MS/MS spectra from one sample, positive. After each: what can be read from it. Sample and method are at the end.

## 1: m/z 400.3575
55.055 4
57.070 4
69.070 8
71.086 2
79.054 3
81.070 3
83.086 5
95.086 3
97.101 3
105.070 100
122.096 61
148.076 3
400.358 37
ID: Ion C27H46NO+, likely [M+H]+ of C27H45NO; structure open. Confidence 0.92. tR 9.4 min.
Peaks: 55.055 C4H7+; 57.070 C4H9+; 69.070 C5H9+; 83.086 C6H11+; 105.070 C8H9+; 122.096 C8H12N+; 400.358 precursor

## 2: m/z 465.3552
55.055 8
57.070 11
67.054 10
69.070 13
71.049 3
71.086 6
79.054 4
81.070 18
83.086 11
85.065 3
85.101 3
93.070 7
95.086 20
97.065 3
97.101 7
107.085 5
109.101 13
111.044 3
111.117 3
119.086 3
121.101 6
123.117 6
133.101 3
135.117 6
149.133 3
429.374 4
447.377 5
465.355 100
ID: Composition C26H50NaO5+; not identified further. Another ion of the same compound would help confirm this. Confidence 0.93. tR 9.4 min.
Peaks: 55.055 C4H7+; 57.070 C4H9+; 67.054 C5H7+; 69.070 C5H9+; 71.049 C4H7O+; 71.086 C5H11+; 79.054 C6H7+; 81.070 C6H9+; 83.086 C6H11+; 85.065 C5H9O+; 85.101 C6H13+; 93.070 C7H9+; 95.086 C7H11+; 97.065 C6H9O+; 97.101 C7H13+; 107.085 C8H11+; 109.101 C8H13+; 111.044 C6H7O2+; 111.117 C8H15+; 119.086 C9H11+; 121.101 C9H13+; 123.117 C9H15+; 133.101 C10H13+; 135.117 C10H15+; 149.133 C11H17+; 465.355 precursor

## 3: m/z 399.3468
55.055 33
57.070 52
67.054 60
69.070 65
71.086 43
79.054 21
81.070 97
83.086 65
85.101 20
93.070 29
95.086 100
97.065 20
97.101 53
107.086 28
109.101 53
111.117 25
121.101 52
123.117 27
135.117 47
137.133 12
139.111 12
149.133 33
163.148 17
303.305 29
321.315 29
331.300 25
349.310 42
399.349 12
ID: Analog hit: MG 24:1 | [M+H]+ | delta -42.0470 | -C3H6. Ion C24H47O4+, neutral C24H46O4. Suggests C3H6 fewer (shorter chain). The scaffold is a hypothesis. tR 9.4 min.
Peaks: 55.055 C4H7+; 57.070 C4H9+; 67.054 C5H7+; 69.070 C5H9+; 71.086 C5H11+; 79.054 C6H7+; 81.070 C6H9+; 83.086 C6H11+; 85.101 C6H13+; 93.070 C7H9+; 95.086 C7H11+; 97.065 C6H9O+; 97.101 C7H13+; 107.086 C8H11+; 109.101 C8H13+; 111.117 C8H15+; 121.101 C9H13+; 123.117 C9H15+; 135.117 C10H15+; 137.133 C10H17+; 139.111 C9H15O+; 149.133 C11H17+; 163.148 C12H19+; 399.349 precursor

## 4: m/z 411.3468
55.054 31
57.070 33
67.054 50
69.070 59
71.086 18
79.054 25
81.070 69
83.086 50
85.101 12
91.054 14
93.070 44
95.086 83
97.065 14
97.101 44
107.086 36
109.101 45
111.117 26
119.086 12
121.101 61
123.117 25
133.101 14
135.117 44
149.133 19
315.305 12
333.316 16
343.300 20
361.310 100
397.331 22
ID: Composition C25H47O4+; not identified further. Confidence 0.99. tR 9.5 min.
Peaks: 55.054 C4H7+; 57.070 C4H9+; 67.054 C5H7+; 69.070 C5H9+; 71.086 C5H11+; 79.054 C6H7+; 81.070 C6H9+; 83.086 C6H11+; 85.101 C6H13+; 91.054 C7H7+; 93.070 C7H9+; 95.086 C7H11+; 97.065 C6H9O+; 97.101 C7H13+; 107.086 C8H11+; 109.101 C8H13+; 111.117 C8H15+; 119.086 C9H11+; 121.101 C9H13+; 123.117 C9H15+; 133.101 C10H13+; 135.117 C10H15+; 149.133 C11H17+; 315.305 C23H39+ loss of C2H8O4; 333.316 C23H41O+ loss of C2H6O3; 343.300 C24H39O+ loss of CH8O3; 361.310 C24H41O2+ loss of CH6O2; 397.331 C24H45O4+ loss of CH2

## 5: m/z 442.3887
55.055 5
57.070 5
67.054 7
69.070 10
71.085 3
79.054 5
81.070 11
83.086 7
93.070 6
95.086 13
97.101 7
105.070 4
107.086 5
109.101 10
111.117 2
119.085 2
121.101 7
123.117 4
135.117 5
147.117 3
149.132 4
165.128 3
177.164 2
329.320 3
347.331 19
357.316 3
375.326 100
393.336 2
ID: Composition C26H52NO4+; not identified further. Confidence 0.99. tR 9.5 min.
Peaks: 55.055 C4H7+; 57.070 C4H9+; 67.054 C5H7+; 69.070 C5H9+; 79.054 C6H7+; 81.070 C6H9+; 83.086 C6H11+; 93.070 C7H9+; 95.086 C7H11+; 97.101 C7H13+; 105.070 C8H9+; 107.086 C8H11+; 109.101 C8H13+; 121.101 C9H13+; 135.117 C10H15+; 149.132 C11H17+; 347.331 C24H43O+ loss of C2H9NO3; 375.326 C25H43O2+ loss of CH9NO2

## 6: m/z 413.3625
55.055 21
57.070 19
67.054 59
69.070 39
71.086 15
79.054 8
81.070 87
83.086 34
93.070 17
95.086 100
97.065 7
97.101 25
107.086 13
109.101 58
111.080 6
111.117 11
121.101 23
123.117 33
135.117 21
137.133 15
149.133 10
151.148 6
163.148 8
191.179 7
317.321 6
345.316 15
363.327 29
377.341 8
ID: Ion C25H49O4+, likely [M+H]+ of C25H48O4; structure open. Likely class: Fatty Acyls. Confidence 0.96. tR 9.5 min.
Structure candidates for C25H48O4 [M+H]+, most likely first: Pentacosanedioic acid, O=C(O)CCCCCCCCCCCCCCCCCCCCCCCC(=O)O (44%); 2,2,4-tri(propan-2-yl)hexadecanedioic acid, CC(C)C(CCCCCCCCCCCC(=O)O)CC(C(=O)O)(C(C)C)C(C)C (3%); not listed (53%)
Peaks: 55.055 C4H7+; 57.070 C4H9+; 67.054 C5H7+; 69.070 C5H9+; 71.086 C5H11+; 79.054 C6H7+; 81.070 C6H9+; 83.086 C6H11+; 93.070 C7H9+; 95.086 C7H11+; 97.065 C6H9O+; 97.101 C7H13+; 107.086 C8H11+; 109.101 C8H13+; 111.080 C7H11O+; 111.117 C8H15+; 121.101 C9H13+; 123.117 C9H15+; 135.117 C10H15+; 137.133 C10H17+; 149.133 C11H17+; 151.148 C11H19+; 163.148 C12H19+; 191.179 C14H23+; 317.321 C23H41+ loss of C2H8O4; 345.316 C24H41O+ loss of CH8O3; 363.327 C24H43O2+ loss of CH6O2; 377.341 C25H45O2+ loss of 2 H2O

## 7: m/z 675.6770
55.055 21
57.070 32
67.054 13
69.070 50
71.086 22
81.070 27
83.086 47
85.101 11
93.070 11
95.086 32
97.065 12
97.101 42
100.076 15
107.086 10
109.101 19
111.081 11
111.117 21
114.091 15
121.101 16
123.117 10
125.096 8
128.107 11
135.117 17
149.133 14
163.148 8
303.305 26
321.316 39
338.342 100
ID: Composition C44H87N2O2+; not identified further. Likely class: Fatty Acyls. Confidence 0.99. tR 9.6 min.
Peaks: 55.055 C4H7+; 57.070 C4H9+; 67.054 C5H7+; 69.070 C5H9+; 71.086 C5H11+; 81.070 C6H9+; 83.086 C6H11+; 85.101 C6H13+; 93.070 C7H9+; 95.086 C7H11+; 97.065 C6H9O+; 97.101 C7H13+; 100.076 C5H10NO+; 107.086 C8H11+; 109.101 C8H13+; 111.081 C7H11O+; 111.117 C8H15+; 114.091 C6H12NO+; 121.101 C9H13+; 123.117 C9H15+; 125.096 C8H13O+; 128.107 C7H14NO+; 135.117 C10H15+; 149.133 C11H17+; 163.148 C12H19+; 303.305 C22H39+; 321.316 C22H41O+; 338.342 C22H44NO+

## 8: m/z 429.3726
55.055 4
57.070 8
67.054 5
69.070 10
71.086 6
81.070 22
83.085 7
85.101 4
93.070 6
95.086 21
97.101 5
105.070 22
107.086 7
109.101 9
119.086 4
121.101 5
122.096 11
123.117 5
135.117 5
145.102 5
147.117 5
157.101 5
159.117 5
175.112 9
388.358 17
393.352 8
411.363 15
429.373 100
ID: Ion C29H49O2+, likely [M+H]+ of C29H48O2; structure open. Likely class: Steroids and steroid derivatives. Confidence 0.95. tR 9.6 min.
Structure candidates for C29H48O2 [M+H]+, most likely first: 6alpha-hydroxystigmast-4-en-3-one, CCC(CCC(C)C1CCC2C3CC(O)C4=CC(=O)CCC4(C)C3CCC12C)C(C)C (28%); CCC(CCC(C)C1CCC2C3C(=O)C=C4CC(O)CCC4(C)C3CCC12C)C(C)C (18%); 1alpha-Hydroxyvitamin D5, C=C1C(=CC=C2CCCC3(C)C2CCC3C(C)CCC(CC)C(C)C)CC(O)CC1O (7%); not listed (47%)
Peaks: 55.055 C4H7+; 57.070 C4H9+; 67.054 C5H7+; 69.070 C5H9+; 71.086 C5H11+; 81.070 C6H9+; 83.085 C6H11+; 85.101 C6H13+; 93.070 C7H9+; 95.086 C7H11+; 97.101 C7H13+; 105.070 C8H9+; 107.086 C8H11+; 109.101 C8H13+; 119.086 C9H11+; 121.101 C9H13+; 123.117 C9H15+; 135.117 C10H15+; 145.102 C11H13+; 147.117 C11H15+; 157.101 C12H13+; 159.117 C12H15+; 175.112 C12H15O+; 393.352 C29H45+ loss of 2 H2O; 411.363 C29H47O+ loss of H2O; 429.373 precursor

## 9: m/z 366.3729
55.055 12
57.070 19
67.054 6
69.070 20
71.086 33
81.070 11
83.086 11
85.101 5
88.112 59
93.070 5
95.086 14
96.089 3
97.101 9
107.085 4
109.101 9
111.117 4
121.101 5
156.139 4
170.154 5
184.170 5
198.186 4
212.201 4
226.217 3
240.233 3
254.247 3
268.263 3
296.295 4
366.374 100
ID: Ion C24H48NO+, likely [M+H]+ of C24H47NO; structure open. Likely class: Fatty Acyls. Confidence 0.87. tR 9.6 min.
Structure candidates for C24H47NO [M+H]+, most likely first: amylamine-C19:1, CCCCCCCCC=CCCCCCCCCC(=O)NCCCCC (28%); not listed (72%)
Peaks: 55.055 C4H7+; 57.070 C4H9+; 67.054 C5H7+; 69.070 C5H9+; 71.086 C5H11+; 81.070 C6H9+; 83.086 C6H11+; 85.101 C6H13+; 88.112 C5H14N+; 93.070 C7H9+; 95.086 C7H11+; 97.101 C7H13+; 107.085 C8H11+; 109.101 C8H13+; 111.117 C8H15+; 121.101 C9H13+; 156.139 C9H18NO+; 170.154 C10H20NO+ loss of C14H28; 184.170 C11H22NO+ loss of C13H26; 198.186 C12H24NO+ loss of C12H24; 212.201 C13H26NO+ loss of C11H22; 226.217 C14H28NO+ loss of C10H20; 240.233 C15H30NO+ loss of C9H18; 254.247 C16H32NO+ loss of C8H16; 268.263 C17H34NO+ loss of C7H14; 296.295 C19H38NO+ loss of C5H10; 366.374 precursor

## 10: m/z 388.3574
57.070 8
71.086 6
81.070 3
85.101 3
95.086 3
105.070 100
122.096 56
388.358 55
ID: C26H45NO, [M+H]+, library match (level 2). SMILES CCCCCCCCCCCCCCCCCC(=O)NCCc1ccccc1 Chain, branch and double-bond positions are not determined. tR 9.7 min.
Peaks: 57.070 C4H9+; 71.086 C5H11+; 81.070 C6H9+; 85.101 C6H13+; 95.086 C7H11+; 105.070 C8H9+; 122.096 C8H12N+; 388.358 precursor

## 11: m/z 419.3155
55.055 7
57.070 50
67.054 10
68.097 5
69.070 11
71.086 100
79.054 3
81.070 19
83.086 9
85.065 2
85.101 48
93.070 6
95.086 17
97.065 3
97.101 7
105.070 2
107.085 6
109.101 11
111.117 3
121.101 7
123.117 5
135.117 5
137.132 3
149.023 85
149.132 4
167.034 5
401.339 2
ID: Composition C26H43O4+; not identified further. Likely class: Benzene and substituted derivatives. Confidence 1.00. tR 9.7 min.
Peaks: 55.055 C4H7+; 57.070 C4H9+; 67.054 C5H7+; 69.070 C5H9+; 71.086 C5H11+; 81.070 C6H9+; 83.086 C6H11+; 85.101 C6H13+; 93.070 C7H9+; 95.086 C7H11+; 97.101 C7H13+; 107.085 C8H11+; 109.101 C8H13+; 121.101 C9H13+; 123.117 C9H15+; 135.117 C10H15+; 149.023 C8H5O3+; 167.034 C8H7O4+

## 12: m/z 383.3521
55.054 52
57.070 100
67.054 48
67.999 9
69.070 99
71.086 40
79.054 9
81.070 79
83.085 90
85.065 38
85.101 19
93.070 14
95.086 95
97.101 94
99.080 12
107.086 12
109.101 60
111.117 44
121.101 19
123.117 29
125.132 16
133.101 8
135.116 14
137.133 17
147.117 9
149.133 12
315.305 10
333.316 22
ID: Composition C24H47O3+; not identified further. Likely class: Fatty Acyls. Confidence 1.00. tR 9.8 min.
Peaks: 55.054 C4H7+; 57.070 C4H9+; 67.054 C5H7+; 69.070 C5H9+; 71.086 C5H11+; 79.054 C6H7+; 81.070 C6H9+; 83.085 C6H11+; 85.065 C5H9O+; 85.101 C6H13+; 93.070 C7H9+; 95.086 C7H11+; 97.101 C7H13+; 99.080 C6H11O+; 107.086 C8H11+; 109.101 C8H13+; 111.117 C8H15+; 121.101 C9H13+; 123.117 C9H15+; 125.132 C9H17+; 133.101 C10H13+; 135.116 C10H15+; 137.133 C10H17+; 147.117 C11H15+; 149.133 C11H17+; 315.305 C23H39+ loss of CH8O3; 333.316 C23H41O+ loss of CH6O2

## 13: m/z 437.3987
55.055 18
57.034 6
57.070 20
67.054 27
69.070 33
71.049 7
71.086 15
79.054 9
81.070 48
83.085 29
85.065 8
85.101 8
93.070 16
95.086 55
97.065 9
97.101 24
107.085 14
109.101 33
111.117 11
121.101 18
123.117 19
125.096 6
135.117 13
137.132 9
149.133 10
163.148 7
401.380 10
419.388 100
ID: Composition C28H53O3+; not identified further. Likely class: Fatty Acyls. Confidence 0.97. tR 9.8 min.
Peaks: 55.055 C4H7+; 57.034 C3H5O+; 57.070 C4H9+; 67.054 C5H7+; 69.070 C5H9+; 71.049 C4H7O+; 71.086 C5H11+; 79.054 C6H7+; 81.070 C6H9+; 83.085 C6H11+; 85.065 C5H9O+; 85.101 C6H13+; 93.070 C7H9+; 95.086 C7H11+; 97.065 C6H9O+; 97.101 C7H13+; 107.085 C8H11+; 109.101 C8H13+; 111.117 C8H15+; 121.101 C9H13+; 123.117 C9H15+; 125.096 C8H13O+; 135.117 C10H15+; 137.132 C10H17+; 149.133 C11H17+; 163.148 C12H19+; 401.380 C28H49O+ loss of 2 H2O; 419.388 C28H51O2+ loss of H2O

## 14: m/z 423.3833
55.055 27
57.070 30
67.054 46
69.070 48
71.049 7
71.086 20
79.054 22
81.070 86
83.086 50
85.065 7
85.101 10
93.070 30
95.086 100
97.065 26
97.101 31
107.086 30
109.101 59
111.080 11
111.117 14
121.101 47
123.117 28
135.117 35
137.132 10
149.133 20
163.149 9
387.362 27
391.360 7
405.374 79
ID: Composition C27H51O3+; not identified further. Likely class: Fatty Acyls. Confidence 0.98. tR 9.9 min.
Peaks: 55.055 C4H7+; 57.070 C4H9+; 67.054 C5H7+; 69.070 C5H9+; 71.049 C4H7O+; 71.086 C5H11+; 79.054 C6H7+; 81.070 C6H9+; 83.086 C6H11+; 85.065 C5H9O+; 85.101 C6H13+; 93.070 C7H9+; 95.086 C7H11+; 97.065 C6H9O+; 97.101 C7H13+; 107.086 C8H11+; 109.101 C8H13+; 111.080 C7H11O+; 111.117 C8H15+; 121.101 C9H13+; 123.117 C9H15+; 135.117 C10H15+; 137.132 C10H17+; 149.133 C11H17+; 163.149 C12H19+; 387.362 C27H47O+ loss of 2 H2O; 405.374 C27H49O2+ loss of H2O

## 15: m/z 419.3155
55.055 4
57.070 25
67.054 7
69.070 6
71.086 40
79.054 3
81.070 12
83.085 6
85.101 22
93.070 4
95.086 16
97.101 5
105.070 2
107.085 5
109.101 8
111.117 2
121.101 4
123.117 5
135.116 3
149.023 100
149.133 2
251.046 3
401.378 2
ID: Composition C26H43O4+; not identified further. Likely class: Benzene and substituted derivatives. Confidence 1.00. tR 10.0 min.
Peaks: 55.055 C4H7+; 57.070 C4H9+; 67.054 C5H7+; 69.070 C5H9+; 71.086 C5H11+; 81.070 C6H9+; 83.085 C6H11+; 85.101 C6H13+; 93.070 C7H9+; 95.086 C7H11+; 97.101 C7H13+; 107.085 C8H11+; 109.101 C8H13+; 121.101 C9H13+; 123.117 C9H15+; 149.023 C8H5O3+

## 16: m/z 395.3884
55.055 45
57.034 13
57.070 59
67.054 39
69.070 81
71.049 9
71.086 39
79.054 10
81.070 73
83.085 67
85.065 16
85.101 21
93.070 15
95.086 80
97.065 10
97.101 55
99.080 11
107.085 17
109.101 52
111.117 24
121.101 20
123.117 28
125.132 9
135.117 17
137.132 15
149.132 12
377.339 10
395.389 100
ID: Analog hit: FA 22:1 | [M+H]+ | delta +56.0626 | +C4H8. Likely C26H50O2, observed as [M+H]+. Most simply C4H8 more (longer chain), position undetermined. tR 10.1 min.
Peaks: 55.055 C4H7+; 57.034 C3H5O+; 57.070 C4H9+; 67.054 C5H7+; 69.070 C5H9+; 71.049 C4H7O+; 71.086 C5H11+; 79.054 C6H7+; 81.070 C6H9+; 83.085 C6H11+; 85.065 C5H9O+; 85.101 C6H13+; 93.070 C7H9+; 95.086 C7H11+; 97.065 C6H9O+; 97.101 C7H13+; 99.080 C6H11O+; 107.085 C8H11+; 109.101 C8H13+; 111.117 C8H15+; 121.101 C9H13+; 123.117 C9H15+; 125.132 C9H17+; 135.117 C10H15+; 137.132 C10H17+; 149.132 C11H17+; 395.389 precursor

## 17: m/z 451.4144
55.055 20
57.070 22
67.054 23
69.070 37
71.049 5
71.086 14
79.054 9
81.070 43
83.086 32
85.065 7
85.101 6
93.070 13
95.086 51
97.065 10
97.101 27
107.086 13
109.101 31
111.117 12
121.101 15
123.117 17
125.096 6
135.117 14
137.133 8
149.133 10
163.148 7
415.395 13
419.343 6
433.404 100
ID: Composition C29H55O3+; not identified further. Confidence 0.92. tR 10.2 min.
Peaks: 55.055 C4H7+; 57.070 C4H9+; 67.054 C5H7+; 69.070 C5H9+; 71.049 C4H7O+; 71.086 C5H11+; 79.054 C6H7+; 81.070 C6H9+; 83.086 C6H11+; 85.065 C5H9O+; 85.101 C6H13+; 93.070 C7H9+; 95.086 C7H11+; 97.065 C6H9O+; 97.101 C7H13+; 107.086 C8H11+; 109.101 C8H13+; 111.117 C8H15+; 121.101 C9H13+; 123.117 C9H15+; 125.096 C8H13O+; 135.117 C10H15+; 137.133 C10H17+; 149.133 C11H17+; 163.148 C12H19+; 415.395 C29H51O+ loss of 2 H2O; 433.404 C29H53O2+ loss of H2O

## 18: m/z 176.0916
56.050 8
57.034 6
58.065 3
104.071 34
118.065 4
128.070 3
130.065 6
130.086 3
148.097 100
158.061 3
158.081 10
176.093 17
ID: Ion C7H14NO4+, likely [M+H]+ of C7H13NO4; structure open. Likely class: Carboxylic acids and derivatives. Confidence 0.80. tR 10.2 min.
Structure candidates for C7H13NO4 [M+H]+, most likely first: O=C1OCCC1NCC(O)CO (in silico) (6%); O=C1OCCC1NC(CO)CO (in silico) (5%); 5,5-bis(hydroxymethyl)-3-methylmorpholin-2-one, CC1NC(CO)(CO)COC1=O (4%); not listed (85%)
Peaks: 56.050 C3H6N+ loss of C4H8O4; 57.034 C3H5O+ loss of C4H9NO3; 104.071 C4H10NO2+ loss of C3H4O2; 148.097 C6H14NO3+ loss of CO; 158.081 C7H12NO3+ loss of H2O; 176.093 precursor

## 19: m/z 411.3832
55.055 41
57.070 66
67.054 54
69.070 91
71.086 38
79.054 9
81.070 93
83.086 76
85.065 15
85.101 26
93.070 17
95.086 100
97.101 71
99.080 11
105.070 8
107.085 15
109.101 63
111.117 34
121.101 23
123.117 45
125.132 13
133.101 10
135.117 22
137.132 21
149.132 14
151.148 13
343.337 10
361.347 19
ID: Composition C26H51O3+; not identified further. Confidence 0.99. tR 10.2 min.
Peaks: 55.055 C4H7+; 57.070 C4H9+; 67.054 C5H7+; 69.070 C5H9+; 71.086 C5H11+; 79.054 C6H7+; 81.070 C6H9+; 83.086 C6H11+; 85.065 C5H9O+; 85.101 C6H13+; 93.070 C7H9+; 95.086 C7H11+; 97.101 C7H13+; 99.080 C6H11O+; 105.070 C8H9+; 107.085 C8H11+; 109.101 C8H13+; 111.117 C8H15+; 121.101 C9H13+; 123.117 C9H15+; 125.132 C9H17+; 133.101 C10H13+; 135.117 C10H15+; 137.132 C10H17+; 149.132 C11H17+; 151.148 C11H19+; 343.337 C25H43+ loss of CH8O3; 361.347 C25H45O+ loss of CH6O2

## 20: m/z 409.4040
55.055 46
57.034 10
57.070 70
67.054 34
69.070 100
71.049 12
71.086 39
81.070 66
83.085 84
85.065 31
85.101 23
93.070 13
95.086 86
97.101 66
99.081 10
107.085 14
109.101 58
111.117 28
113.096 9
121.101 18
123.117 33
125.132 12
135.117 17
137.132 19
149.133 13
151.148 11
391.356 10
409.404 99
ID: Ion C27H53O2+, likely [M+H]+ of C27H52O2; structure open. Confidence 0.87. tR 10.3 min.
Peaks: 55.055 C4H7+; 57.034 C3H5O+; 57.070 C4H9+; 67.054 C5H7+; 69.070 C5H9+; 71.049 C4H7O+; 71.086 C5H11+; 81.070 C6H9+; 83.085 C6H11+; 85.065 C5H9O+; 85.101 C6H13+; 93.070 C7H9+; 95.086 C7H11+; 97.101 C7H13+; 99.081 C6H11O+; 107.085 C8H11+; 109.101 C8H13+; 111.117 C8H15+; 113.096 C7H13O+; 121.101 C9H13+; 123.117 C9H15+; 125.132 C9H17+; 135.117 C10H15+; 137.132 C10H17+; 149.133 C11H17+; 151.148 C11H19+; 409.404 precursor

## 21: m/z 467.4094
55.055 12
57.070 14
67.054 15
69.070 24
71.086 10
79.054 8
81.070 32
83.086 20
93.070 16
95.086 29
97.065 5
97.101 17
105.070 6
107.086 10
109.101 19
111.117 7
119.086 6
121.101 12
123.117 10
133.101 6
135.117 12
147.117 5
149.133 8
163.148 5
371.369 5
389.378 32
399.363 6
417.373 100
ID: Ion C29H55O4+, likely [M+H]+ of C29H54O4; structure open. Confidence 0.86. tR 10.3 min.
Peaks: 55.055 C4H7+; 57.070 C4H9+; 67.054 C5H7+; 69.070 C5H9+; 71.086 C5H11+; 79.054 C6H7+; 81.070 C6H9+; 83.086 C6H11+; 93.070 C7H9+; 95.086 C7H11+; 97.065 C6H9O+; 97.101 C7H13+; 105.070 C8H9+; 107.086 C8H11+; 109.101 C8H13+; 111.117 C8H15+; 119.086 C9H11+; 121.101 C9H13+; 123.117 C9H15+; 133.101 C10H13+; 135.117 C10H15+; 147.117 C11H15+; 149.133 C11H17+; 163.148 C12H19+; 371.369 C27H47+ loss of C2H8O4; 389.378 C27H49O+ loss of C2H6O3; 399.363 C28H47O+ loss of CH8O3; 417.373 C28H49O2+ loss of CH6O2

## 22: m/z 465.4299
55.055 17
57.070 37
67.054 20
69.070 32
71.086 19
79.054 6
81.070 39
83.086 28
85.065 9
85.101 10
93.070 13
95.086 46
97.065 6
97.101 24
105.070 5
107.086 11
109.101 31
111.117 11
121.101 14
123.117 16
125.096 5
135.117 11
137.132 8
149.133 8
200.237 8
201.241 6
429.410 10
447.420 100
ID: Composition C30H57O3+; not identified further. Likely class: Fatty Acyls. Confidence 0.97. tR 10.3 min.
Peaks: 55.055 C4H7+; 57.070 C4H9+; 67.054 C5H7+; 69.070 C5H9+; 71.086 C5H11+; 79.054 C6H7+; 81.070 C6H9+; 83.086 C6H11+; 85.065 C5H9O+; 85.101 C6H13+; 93.070 C7H9+; 95.086 C7H11+; 97.065 C6H9O+; 97.101 C7H13+; 105.070 C8H9+; 107.086 C8H11+; 109.101 C8H13+; 111.117 C8H15+; 121.101 C9H13+; 123.117 C9H15+; 125.096 C8H13O+; 135.117 C10H15+; 137.132 C10H17+; 149.133 C11H17+; 429.410 C30H53O+ loss of 2 H2O; 447.420 C30H55O2+ loss of H2O

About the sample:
Sample origin: Labrenzia alba
Mass spectrometer: Q Exactive Plus
Preparation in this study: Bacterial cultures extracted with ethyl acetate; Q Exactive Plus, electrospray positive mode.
Study design: Extracts of marine coral-associated bacterial isolates grown on different media were profiled by LC-MS/MS for molecular networking. The design is a survey of isolates rather than a controlled comparison.
Method: Q Exactive Plus, positive ESI
Extract: ethyl acetate
Material: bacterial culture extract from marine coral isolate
Title: 18 Bacterial Strains 03092020
Tags: marine, bacteria
Accession: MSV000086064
